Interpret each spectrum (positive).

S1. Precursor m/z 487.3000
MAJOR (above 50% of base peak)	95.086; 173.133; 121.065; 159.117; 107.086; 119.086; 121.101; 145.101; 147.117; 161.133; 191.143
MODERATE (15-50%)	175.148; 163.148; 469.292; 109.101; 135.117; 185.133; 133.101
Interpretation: Level 3: related to the [M+H-H2O]+ ion of enoxolone, CC1(C(=O)O)CCC2(C)CCC3(C)C(=CC(=O)C4C5(C)CCC(O)C(C)(C)C5CCC43C)C2C1, with +Cl -H (+33.9610 Da). That gives C30H44ClO3+. The formula is firmer than the structure. It comes off at 4.3 min.
Peak formulas, by exact mass: m/z 95.086 C7H11+; m/z 107.086 C8H11+; m/z 109.101 C8H13+; m/z 119.086 C9H11+; m/z 121.065 C8H9O+; m/z 133.101 C10H13+; m/z 135.117 C10H15+; m/z 145.101 C11H13+; m/z 147.117 C11H15+; m/z 159.117 C12H15+; m/z 161.133 C12H17+; m/z 163.148 C12H19+; m/z 173.133 C13H17+; m/z 175.148 C13H19+; m/z 185.133 C14H17+

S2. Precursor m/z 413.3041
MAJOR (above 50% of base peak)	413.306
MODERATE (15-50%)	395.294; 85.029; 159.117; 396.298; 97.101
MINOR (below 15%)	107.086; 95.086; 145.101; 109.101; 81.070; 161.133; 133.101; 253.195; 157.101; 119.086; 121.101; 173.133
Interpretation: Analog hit: trihydroxycholestanoic acid | CC(CCCC(C)C1CCC2C3C(O)CC4CC(O)CCC4(C)C3CC(O)C12C)C(=O)O | [M+H-2H2O]+ | delta -2.0157 | -H2. Ion formula C27H41O3+. The formula is firmer than the structure. It comes off at 4.3 min.
Peak formulas, by exact mass: m/z 95.086 C7H11+; m/z 107.086 C8H11+; m/z 109.101 C8H13+; m/z 119.086 C9H11+; m/z 133.101 C10H13+; m/z 145.101 C11H13+; m/z 157.101 C12H13+; m/z 159.117 C12H15+; m/z 161.133 C12H17+; m/z 173.133 C13H17+; m/z 253.195 C19H25+; m/z 395.294 C27H39O2+; m/z 413.306 C27H41O3+ (precursor)

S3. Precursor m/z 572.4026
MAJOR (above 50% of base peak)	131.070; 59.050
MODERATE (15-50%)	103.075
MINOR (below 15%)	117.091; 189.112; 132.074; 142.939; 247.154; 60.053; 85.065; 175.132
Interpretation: C27H58NO11+; most likely C27H54O11 as [M+NH4]+. No structure assigned. It comes off at 4.3 min.
Peak formulas, by exact mass: m/z 59.050 C3H7O+; m/z 103.075 C5H11O2+; m/z 117.091 C6H13O2+; m/z 131.070 C6H11O3+; m/z 189.112 C9H17O4+
Chance of each structure for C27H54O11 [M+NH4]+: CC(O)COC(C)COC(C)COC(C)COC(C)COC(C)COC(C)COC(C)COC(C)C(=O)O (in silico), p=0.10; CC(O)COC(C)COC(C)COC(C)C(=O)OC(C)COC(C)COC(C)COC(C)COC(C)CO, p=0.08; CC(O)COC(C)COC(C)COC(C)COC(C)COC(C)COC(C)COC(C)COCCC(=O)O, p=0.07; something else, p=0.75

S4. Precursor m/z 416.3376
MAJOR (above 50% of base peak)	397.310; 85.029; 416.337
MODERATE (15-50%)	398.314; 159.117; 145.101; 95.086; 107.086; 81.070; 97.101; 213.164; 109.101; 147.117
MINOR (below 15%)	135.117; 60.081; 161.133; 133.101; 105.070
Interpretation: Fragments are those of a acylcarnitine. Mass fits CAR 16:0;O, C23H45NO5, as [M+H]+. The places of the oxygens and of any double bond are not determined. It comes off at 4.4 min.
Peak formulas, by exact mass: m/z 60.081 C3H10N+; m/z 81.070 C6H9+; m/z 85.029 C4H5O2+; m/z 95.086 C7H11+; m/z 97.101 C7H13+; m/z 105.070 C8H9+; m/z 107.086 C8H11+; m/z 109.101 C8H13+; m/z 133.101 C10H13+; m/z 135.117 C10H15+; m/z 145.101 C11H13+; m/z 147.117 C11H15+; m/z 159.117 C12H15+; m/z 161.133 C12H17+; m/z 213.164 C16H21+; m/z 416.337 C23H46NO5+ (precursor)

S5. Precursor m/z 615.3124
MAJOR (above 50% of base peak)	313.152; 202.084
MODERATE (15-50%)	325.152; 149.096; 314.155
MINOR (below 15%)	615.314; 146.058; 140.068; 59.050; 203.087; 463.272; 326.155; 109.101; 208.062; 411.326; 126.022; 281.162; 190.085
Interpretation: C33H44N4NaO6+; most likely C33H44N4O6 as [M+Na]+. No structure assigned. It comes off at 4.4 min.
Peak formulas, by exact mass: m/z 59.050 C3H7O+; m/z 109.101 C8H13+; m/z 140.068 C5H11NNaO2+; m/z 146.058 C7H9NNaO+; m/z 149.096 C10H13O+; m/z 202.084 C10H13NNaO2+; m/z 208.062 C10H10NO4+; m/z 615.314 C33H44N4NaO6+ (precursor)
Chance of each structure for C33H44N4O6 [M+Na]+: Urobilinogen, CCC1=C(C)C(Cc2[nH]c(Cc3[nH]c(CC4NC(=O)C(C)=C4CC)c(C)c3CCC(=O)O)c(CCC(=O)O)c2C)NC1=O, p=0.50; CCC1=C(C)C(Cc2[nH]c(Cc3[nH]c(CC4NC(=O)C(CC)=C4C)c(C)c3CCC(=O)O)c(CCC(=O)O)c2C)NC1=O, p=0.08; something else, p=0.42

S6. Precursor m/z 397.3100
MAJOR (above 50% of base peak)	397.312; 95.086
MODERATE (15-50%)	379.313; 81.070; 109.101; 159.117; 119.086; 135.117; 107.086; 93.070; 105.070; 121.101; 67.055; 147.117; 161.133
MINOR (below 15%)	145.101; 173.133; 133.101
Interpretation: Ion formula C27H41O2+; adduct and structure open. It comes off at 4.4 min.
Peak formulas, by exact mass: m/z 67.055 C5H7+; m/z 81.070 C6H9+; m/z 93.070 C7H9+; m/z 95.086 C7H11+; m/z 105.070 C8H9+; m/z 107.086 C8H11+; m/z 109.101 C8H13+; m/z 119.086 C9H11+; m/z 133.101 C10H13+; m/z 135.117 C10H15+; m/z 145.101 C11H13+; m/z 147.117 C11H15+; m/z 159.117 C12H15+; m/z 161.133 C12H17+; m/z 173.133 C13H17+; m/z 397.312 C27H41O2+ (precursor)

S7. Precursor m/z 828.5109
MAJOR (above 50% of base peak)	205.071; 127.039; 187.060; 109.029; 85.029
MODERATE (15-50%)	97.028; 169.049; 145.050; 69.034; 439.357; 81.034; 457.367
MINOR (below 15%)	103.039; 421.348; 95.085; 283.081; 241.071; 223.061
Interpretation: C43H74NO14+; most likely C43H70O14 as [M+NH4]+. No structure assigned. Likely class: Prenol lipids. It comes off at 4.4 min.
Peak formulas, by exact mass: m/z 69.034 C4H5O+; m/z 81.034 C5H5O+; m/z 85.029 C4H5O2+; m/z 95.085 C7H11+; m/z 97.028 C5H5O2+; m/z 103.039 C4H7O3+; m/z 109.029 C6H5O2+; m/z 127.039 C6H7O3+; m/z 145.050 C6H9O4+; m/z 169.049 C8H9O4+; m/z 187.060 C8H11O5+; m/z 205.071 C8H13O6+; m/z 223.061 C11H11O5+; m/z 241.071 C11H13O6+; m/z 283.081 C13H15O7+; m/z 421.348 C30H45O+; m/z 439.357 C30H47O2+; m/z 457.367 C30H49O3+

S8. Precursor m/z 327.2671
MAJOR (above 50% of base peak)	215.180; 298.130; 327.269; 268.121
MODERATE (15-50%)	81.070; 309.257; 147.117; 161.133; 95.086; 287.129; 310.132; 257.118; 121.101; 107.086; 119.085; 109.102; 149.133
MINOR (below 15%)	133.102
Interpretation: Ion formula C23H35O+; adduct and structure open. It comes off at 4.5 min.
Peak formulas, by exact mass: m/z 81.070 C6H9+; m/z 95.086 C7H11+; m/z 107.086 C8H11+; m/z 109.102 C8H13+; m/z 119.085 C9H11+; m/z 133.102 C10H13+; m/z 147.117 C11H15+; m/z 149.133 C11H17+; m/z 161.133 C12H17+; m/z 215.180 C16H23+; m/z 309.257 C23H33+; m/z 327.269 C23H35O+ (precursor)

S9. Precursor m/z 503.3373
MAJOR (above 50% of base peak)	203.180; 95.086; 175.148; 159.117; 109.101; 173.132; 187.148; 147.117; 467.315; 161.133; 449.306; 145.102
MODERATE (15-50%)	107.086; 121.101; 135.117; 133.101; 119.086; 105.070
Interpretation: C30H47O6+; most likely C30H46O6 as [M+H]+. No structure assigned. It comes off at 4.5 min.
Peak formulas, by exact mass: m/z 95.086 C7H11+; m/z 105.070 C8H9+; m/z 107.086 C8H11+; m/z 109.101 C8H13+; m/z 119.086 C9H11+; m/z 133.101 C10H13+; m/z 135.117 C10H15+; m/z 145.102 C11H13+; m/z 147.117 C11H15+; m/z 159.117 C12H15+; m/z 161.133 C12H17+; m/z 173.132 C13H17+; m/z 175.148 C13H19+; m/z 187.148 C14H19+; m/z 203.180 C15H23+; m/z 449.306 C30H41O3+; m/z 467.315 C30H43O4+

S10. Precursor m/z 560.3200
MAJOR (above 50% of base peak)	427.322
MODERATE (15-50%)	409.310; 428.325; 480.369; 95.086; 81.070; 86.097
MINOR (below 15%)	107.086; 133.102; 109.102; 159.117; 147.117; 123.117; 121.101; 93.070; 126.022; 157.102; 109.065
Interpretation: Ion formula C28H50NO8S+; adduct and structure open. It comes off at 4.5 min.
Peak formulas, by exact mass: m/z 81.070 C6H9+; m/z 93.070 C7H9+; m/z 95.086 C7H11+; m/z 107.086 C8H11+; m/z 109.065 C7H9O+; m/z 109.102 C8H13+; m/z 123.117 C9H15+; m/z 133.102 C10H13+; m/z 147.117 C11H15+; m/z 157.102 C12H13+; m/z 159.117 C12H15+; m/z 427.322 C25H47O3S+; m/z 480.369 C28H50NO5+

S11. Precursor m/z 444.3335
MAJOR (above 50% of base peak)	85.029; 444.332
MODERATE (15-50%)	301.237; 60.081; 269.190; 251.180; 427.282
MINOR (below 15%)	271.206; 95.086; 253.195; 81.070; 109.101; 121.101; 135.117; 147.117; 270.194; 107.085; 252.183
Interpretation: CAR 17:1;O2, C24H45NO6, [M+H]+; acylcarnitine by its class-specific fragments. It comes off at 4.5 min.
Peak formulas, by exact mass: m/z 60.081 C3H10N+; m/z 81.070 C6H9+; m/z 85.029 C4H5O2+; m/z 95.086 C7H11+; m/z 107.085 C8H11+; m/z 109.101 C8H13+; m/z 135.117 C10H15+; m/z 147.117 C11H15+; m/z 301.237 C17H33O4+; m/z 444.332 C24H46NO6+ (precursor)

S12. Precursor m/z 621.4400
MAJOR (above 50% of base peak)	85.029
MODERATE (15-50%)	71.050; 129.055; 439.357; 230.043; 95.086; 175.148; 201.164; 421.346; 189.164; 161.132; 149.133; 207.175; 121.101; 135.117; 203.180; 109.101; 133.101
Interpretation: C36H61O8+; most likely C36H60O8 as [M+H]+. No structure assigned. It comes off at 4.5 min.
Peak formulas, by exact mass: m/z 71.050 C4H7O+; m/z 85.029 C4H5O2+; m/z 95.086 C7H11+; m/z 109.101 C8H13+; m/z 129.055 C6H9O3+; m/z 133.101 C10H13+; m/z 135.117 C10H15+; m/z 149.133 C11H17+; m/z 161.132 C12H17+; m/z 175.148 C13H19+; m/z 189.164 C14H21+; m/z 201.164 C15H21+; m/z 203.180 C15H23+; m/z 207.175 C14H23O+; m/z 230.043 C9H10O7+•; m/z 439.357 C30H47O2+

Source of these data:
Sample origin: Mus musculus
MS platform: Q Exactive
Preparation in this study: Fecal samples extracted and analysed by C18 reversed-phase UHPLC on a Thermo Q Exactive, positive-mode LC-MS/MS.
Material: feces
Latitude and longitude as deposited: 42.06 N, 87.67 W
Time: day 2 of sleep disruption
Medium: regular chow diet
Strain: C57BL/6N
Treatment: control (no sleep disruption)
Method: C18 RP UHPLC, Q Exactive, positive mode
Title: ONR MouseStudy
